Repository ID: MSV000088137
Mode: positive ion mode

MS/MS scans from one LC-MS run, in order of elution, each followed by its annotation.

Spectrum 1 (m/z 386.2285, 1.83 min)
Dominant, >30%: 110.071 [C5H8N3+],340.223 [C17H30N3O4+ loss of CH2O2],386.229 [C18H32N3O6+ (precursor)]. Intermediate, 10-30%: 112.087 [C5H10N3+],156.077 [C6H10N3O2+]. Minor, <10%: 85.966,86.097 [C5H12N+],95.060 [C5H7N2+],126.042 [C5H6N2O2+•],279.872.
Assignment: Tentative composition C18H32N3O6+. (p = 0.62)

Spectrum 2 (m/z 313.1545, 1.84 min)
Dominant, >30%: 166.087 [C9H12NO2+ loss of C9H9NO],313.154 [C18H21N2O3+ (precursor)]. Intermediate, 10-30%: 121.089 [C8H11N+•],149.060 [C9H9O2+ loss of C9H12N2O],267.150 [C17H19N2O+ loss of CH2O2]. Minor, <10%: 70.066 [C4H8N+],85.029 [C4H5O2+],125.071 [C6H9N2O+ loss of C12H12O2],136.076 [C8H10NO+ loss of C10H11NO2],150.817.
Assignment: Tentative composition C18H21N2O3+. (p = 0.89)

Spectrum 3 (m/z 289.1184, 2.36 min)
Dominant, >30%: 130.050 [C5H8NO3+ loss of C10H9NO],170.097 [C12H12N+ loss of C3H5NO4],216.102 [C13H14NO2+ loss of C2H3NO2],272.092 [C15H14NO4+ loss of NH3]. Intermediate, 10-30%: 176.056,180.081 [C13H10N+ loss of C2H7NO4],217.106,227.085,245.096,289.118 [C15H17N2O4+ (precursor)].
Assignment: Composition C15H17N2O4+; not identified further. (p = 0.96)

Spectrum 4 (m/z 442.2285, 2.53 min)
Dominant, >30%: 163.112 [C11H15O+],181.123 [C11H17O2+],191.107 [C12H15O2+],209.118 [C12H17O3+],227.128 [C12H19O4+],245.139 [C12H21O5+ loss of C6H15NO6],263.149 [C12H23O6+ loss of C6H13NO5]. Intermediate, 10-30%: 107.086 [C8H11+],121.101 [C9H13+],228.132.
Assignment: Likely formula C18H32O11 ([M+NH4]+, ion C18H36NO11+). (p = 0.97)

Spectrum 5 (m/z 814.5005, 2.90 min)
Dominant, >30%: 89.060 [C4H9O2+],133.086 [C6H13O3+]. Intermediate, 10-30%: 87.044 [C4H7O2+],177.112 [C8H17O4+]. Minor, <10%: 101.060 [C5H9O2+],131.071 [C6H11O3+],145.086 [C7H13O3+].
Assignment: Likely formula C35H72O19 ([M+NH4]+, ion C35H76NO19+). (p = 0.90).
Chance of each structure for C35H72O19 [M+NH4]+: OCCOCCOCCOCCOCCOCCOCCOCCOCCOCCOCCOCCOCCOCCOCCOCCOCC(O)CO (in silico), p=0.08; OCCOCCOCCOCCOCC(COCCOCCOCCO)(COCCOCCOCCOCCO)COCCOCCOCCOCCO, p=0.05; none of these, p=0.87

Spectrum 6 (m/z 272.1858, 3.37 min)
Dominant, >30%: 127.076 [C7H11O2+ loss of C7H15NO2],149.060 [C9H9O2+ loss of C5H17NO2],237.149 [C14H21O3+ loss of H2O + NH3]. Intermediate, 10-30%: 99.044 [C5H7O2+ loss of C9H19NO2],139.076 [C8H11O2+ loss of C6H15NO2],169.086 [C9H13O3+ loss of C5H13NO],219.138 [C14H19O2+ loss of 2 H2O + NH3],225.103,238.152,239.164.
Assignment: Likely formula C14H22O4 ([M+NH4]+, ion C14H26NO4+). (p = 0.97)

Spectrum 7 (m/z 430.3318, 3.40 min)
Dominant, >30%: 128.071 [C6H10NO2+],430.332 [C27H44NO3+ (precursor)]. Minor, <10%: 81.034 [C5H5O+],100.076 [C5H10NO+],129.074,140.107 [C8H14NO+],161.132 [C12H17+],180.102 [C10H14NO2+],255.210 [C19H27+ loss of C8H17NO3],273.222 [C19H29O+ loss of C8H15NO2].
Assignment: Composition C27H44NO3+; not identified further. (p = 1.00)

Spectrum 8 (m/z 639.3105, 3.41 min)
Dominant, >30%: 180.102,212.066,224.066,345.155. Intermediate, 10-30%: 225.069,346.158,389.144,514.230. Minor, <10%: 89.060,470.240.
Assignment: No annotation.

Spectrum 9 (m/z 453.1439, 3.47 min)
Dominant, >30%: 207.092 [C14H11N2+],235.098 [C14H11N4+]. Intermediate, 10-30%: 180.081 [C13H10N+],190.065 [C14H8N+],208.095. Minor, <10%: 178.078,206.084,219.053 [C8H12ClN2O3+].
Assignment: Composition C22H22ClN6O3+; not identified further. (p = 0.93)

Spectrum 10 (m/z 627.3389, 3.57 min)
Dominant, >30%: 180.102 [C10H14NO2+],377.171 [C19H25N2O6+]. Intermediate, 10-30%: 126.092 [C7H12NO+],202.084,303.170 [C17H23N2O3+],327.131 [C13H19N4O6+],359.161 [C19H23N2O5+],378.174,502.256 [C26H36N3O7+ loss of C7H11NO]. Minor, <10%: 83.086 [C6H11+].
Assignment: Likely formula C33H46N4O8 ([M+H]+, ion C33H47N4O8+). Likely class: Tetrapyrroles and derivatives. (p = 0.95)

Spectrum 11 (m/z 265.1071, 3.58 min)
Dominant, >30%: 99.044 [C5H7O2+ loss of C9H10O3],145.065 [C10H9O+ loss of C4H8O4],165.091 [C10H13O2+ loss of C4H4O3],173.060 [C11H9O2+ loss of C3H8O3],183.102 [C10H15O3+ loss of C4H2O2],190.063 [C11H10O3+•],205.086 [C12H13O3+ loss of C2H4O2],217.086 [C13H13O3+ loss of CH4O2]. Intermediate, 10-30%: 117.070 [C9H9+ loss of C5H8O5],123.081 [C8H11O+ loss of C6H6O4].
Assignment: Composition C14H17O5+; not identified further. (p = 0.99)

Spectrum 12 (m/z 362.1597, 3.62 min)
Dominant, >30%: 180.102 [C10H14NO2+ loss of C9H10O4]. Intermediate, 10-30%: 126.092,220.133 [C13H18NO2+ loss of C6H6O4],236.128 [C13H18NO3+ loss of C6H6O3],238.144 [C13H20NO3+ loss of C6H4O3],327.123 [C19H19O5+ loss of H2O + NH3],345.218. Minor, <10%: 83.086 [C6H11+],178.123 [C11H16NO+ loss of C8H8O5],206.118 [C12H16NO2+ loss of C7H8O4].
Assignment: Composition C19H24NO6+; not identified further. (p = 0.96)

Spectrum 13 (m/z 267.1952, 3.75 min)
Dominant, >30%: 95.085 [C7H11+ loss of C9H16O3],121.101 [C9H13+ loss of C7H14O3],127.112 [C8H15O+ loss of C8H12O2],139.112 [C9H15O+ loss of C7H12O2],155.107 [C9H15O2+ loss of C7H12O]. Intermediate, 10-30%: 71.049 [C4H7O+ loss of C12H20O2],81.070 [C6H9+ loss of C10H18O3],123.080 [C8H11O+ loss of C8H16O2],165.127 [C11H17O+ loss of C5H10O2],181.122 [C11H17O2+ loss of C5H10O].
Assignment: Composition C16H27O3+; not identified further. (p = 0.99)

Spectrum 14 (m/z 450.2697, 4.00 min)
Dominant, >30%: 125.096 [C8H13O+],180.102 [C10H14NO2+],189.113 [C9H17O4+],227.128 [C12H19O4+],245.139 [C12H21O5+]. Intermediate, 10-30%: 97.101 [C7H13+],171.102 [C9H15O3+],228.132,246.142,415.233 [C21H35O8+ loss of H2O + NH3].
Assignment: Composition C21H40NO9+; not identified further. (p = 1.00)

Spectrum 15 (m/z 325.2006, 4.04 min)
Dominant, >30%: 149.060 [C9H9O2+ loss of C9H20O3]. Intermediate, 10-30%: 99.044 [C5H7O2+],143.071 [C7H11O3+ loss of C11H18O2]. Minor, <10%: 150.063,289.180 [C18H25O3+ loss of 2 H2O],291.196.
Assignment: Composition C18H29O5+; not identified further. (p = 0.99)

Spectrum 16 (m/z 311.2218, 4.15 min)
Dominant, >30%: 67.055 [C5H7+],71.086 [C5H11+],81.070 [C6H9+],93.070 [C7H9+],95.086 [C7H11+],107.086 [C8H11+],109.101 [C8H13+],155.107 [C9H15O2+ loss of C9H16O2],275.201 [C18H27O2+ loss of 2 H2O],293.211 [C18H29O3+ loss of H2O].
Assignment: Level 3: related to the [M+H-H2O]+ ion of 8-hydroxy-8-(3-octyloxiran-2-yl)octanoic acid, CCCCCCCCC1OC1C(O)CCCCCCC(=O)O, with +O -H2 (+13.9793 Da). That gives C18H31O4+. The link is tentative.

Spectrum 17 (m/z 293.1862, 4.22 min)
Dominant, >30%: 108.081 [C7H10N+ loss of C9H15NO3],168.102 [C9H14NO2+ loss of C7H11NO]. Intermediate, 10-30%: 90.977,150.092 [C9H12NO+ loss of C7H13NO2],171.138 [C10H19O2+ loss of C6H6N2O]. Minor, <10%: 93.070 [C7H9+],95.086 [C7H11+ loss of C9H14N2O3],126.091 [C7H12NO+ loss of C9H13NO2],169.105,275.200.
Assignment: Composition C16H25N2O3+; not identified further. (p = 0.98)

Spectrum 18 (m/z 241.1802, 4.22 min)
Dominant, >30%: 71.086 [C5H11+ loss of C9H14O3],99.080 [C6H11O+ loss of C8H14O2],107.086 [C8H11+ loss of C6H14O3],125.096 [C8H13O+ loss of C6H12O2]. Intermediate, 10-30%: 81.070 [C6H9+ loss of C8H16O3],95.086 [C7H11+ loss of C7H14O3],121.101 [C9H13+ loss of C5H12O3],126.100,143.107 [C8H15O2+ loss of C6H10O],159.969.
Assignment: Likely formula C14H24O3 ([M+H]+, ion C14H25O3+). (p = 0.78)

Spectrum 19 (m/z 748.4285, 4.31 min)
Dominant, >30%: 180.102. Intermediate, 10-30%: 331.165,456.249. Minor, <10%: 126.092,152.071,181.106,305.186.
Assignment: Unassigned.

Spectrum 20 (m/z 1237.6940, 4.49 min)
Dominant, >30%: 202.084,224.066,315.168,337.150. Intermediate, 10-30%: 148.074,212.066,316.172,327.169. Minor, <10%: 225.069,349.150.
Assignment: Unassigned.
